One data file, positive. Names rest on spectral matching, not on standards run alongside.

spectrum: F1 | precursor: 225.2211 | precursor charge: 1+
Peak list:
55.0547|13 [C4H7+]  57.0703|19 [C4H9+]  67.0547|18 [C5H7+]  69.0702|45 [C5H9+]  71.0858|100 [C5H11+]
81.0701|31 [C6H9+]  83.0856|21 [C6H11+]  95.0856|39 [C7H11+]  97.1012|18 [C7H13+]  99.0804|79 [C6H11O+]
109.1013|30 [C8H13+]  123.1168|19 [C9H15+]  143.9191|28  161.9303|12
ID: Ion formula C15H29O+; adduct and structure open. RT = 6.4 min

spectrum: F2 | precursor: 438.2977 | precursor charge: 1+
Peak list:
69.0702|3  83.0856|4 [C6H11+]  84.0809|11 [C5H10N+]  97.1008|2 [C7H13+]  98.9839|2 [H4O4P+]
155.0103|7 [C3H8O5P+]  266.2839|100 [C18H36N+]  267.2871|7  284.2943|45 [C18H38NO+]  285.2973|3
364.2617|6 [C18H39NO4P+ loss of C3H6O2]  420.2870|20 [C21H43NO5P+ loss of H2O]  438.2979|21 [C21H45NO6P+ precursor]
ID: Lipid LPE O-16:1 (C21H44NO6P, [M+H]+), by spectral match. Class: ether lysophosphatidylethanolamine. RT = 6.4 min

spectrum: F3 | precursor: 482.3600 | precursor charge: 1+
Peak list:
60.0812|4 [C3H10N+]  69.0339|2  86.0965|12 [C5H12N+]  104.1070|100 [C5H14NO+]  105.1105|3
124.9997|7 [C2H6O4P+]  129.0542|3  184.0732|13 [C5H15NO4P+]  340.2939|3  482.3614|12 [C24H53NO6P+ precursor]
ID: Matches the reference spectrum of LPC O-16:0: C24H52NO6P, ion [M+H]+. (ether lysophosphatidylcholine). RT = 6.4 min

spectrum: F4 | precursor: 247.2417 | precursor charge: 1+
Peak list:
57.0704|22 [C4H9+]  67.0546|25 [C5H7+]  71.0858|15 [C5H11+]  79.0544|23 [C6H7+]  81.0700|36 [C6H9+]
93.0699|37 [C7H9+]  95.0855|45 [C7H11+]  107.0855|39 [C8H11+]  109.1011|24 [C8H13+]  121.1011|100 [C9H13+]
135.1167|67 [C10H15+]  149.0121|16  149.1326|31 [C11H17+ loss of C7H14]  247.2419|87 [C18H31+ precursor]
ID: Ion formula C18H31+; adduct and structure open. RT = 6.4 min

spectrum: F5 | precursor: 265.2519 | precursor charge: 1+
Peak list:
57.0703|43 [C4H9+]  67.0546|65 [C5H7+]  69.0701|45 [C5H9+]  81.0700|80 [C6H9+]  83.0857|35 [C6H11+]
93.0699|36 [C7H9+]  95.0856|100 [C7H11+]  97.0648|30 [C6H9O+]  97.1012|35 [C7H13+]  107.0855|39 [C8H11+]
109.1014|69 [C8H13+]  121.1011|54 [C9H13+]  135.1168|42 [C10H15+]  265.2513|93 [C18H33O+ precursor]
ID: Ion formula C18H33O+; adduct and structure open. Class: Fatty Acyls. RT = 6.3 min

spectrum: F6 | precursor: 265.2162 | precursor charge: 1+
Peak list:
57.0703|67 [C4H9+]  67.0546|38 [C5H7+]  69.0702|37 [C5H9+]  71.0858|57 [C5H11+]  81.0700|83 [C6H9+]
83.0856|32 [C6H11+]  95.0855|57 [C7H11+]  97.1012|26 [C7H13+]  109.0648|100 [C7H9O+]  109.1011|26 [C8H13+]
121.1012|36 [C9H13+]  141.1273|43 [C9H17O+]  207.1743|88 [C14H23O+ loss of C3H6O]  265.2160|60 [C17H29O2+ precursor]
ID: Ion formula C17H29O2+; adduct and structure open. RT = 6.4 min

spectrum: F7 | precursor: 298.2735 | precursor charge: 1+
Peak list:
57.0704|54 [C4H9+]  67.0545|50 [C5H7+]  69.0701|73 [C5H9+]  71.0495|45 [C4H7O+]  71.0858|35 [C5H11+]
81.0700|100 [C6H9+]  83.0856|78 [C6H11+]  95.0854|99 [C7H11+]  97.1012|76 [C7H13+]  109.1012|63 [C8H13+]
121.1010|43 [C9H13+]  258.2786|46  279.2314|63  280.2339|37
ID: Ion formula C18H36NO2+; adduct and structure open. RT = 6.4 min

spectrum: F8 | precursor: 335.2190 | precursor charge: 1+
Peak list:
57.0703|5 [C4H9+]  67.0545|5 [C5H7+]  69.0702|5 [C5H9+]  71.0860|5 [C5H11+]  81.0702|7 [C6H9+]
85.1013|4 [C6H13+]  89.0598|14  93.0700|4 [C7H9+]  95.0856|11 [C7H11+]  97.0649|5 [C6H9O+]
109.1012|4 [C8H13+]  121.1014|4 [C9H13+]  125.0599|6 [C7H9O2+]  335.2197|100 [C18H32NaO4+ precursor]
ID: Tentative composition C18H32NaO4+. This ion alone may not settle the call. RT = 6.4 min

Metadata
Source: Mus musculus
Instrument: Q Exactive
Strain: C57BL/6N
Method: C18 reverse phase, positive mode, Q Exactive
Extract: methanol-water (4:1)
Material: serum
Health: healthy
Treatment: control (no sleep deprivation)
Project: ONR Primary - plasma
Keywords: sleep, GNPS, plasma, metabolomics
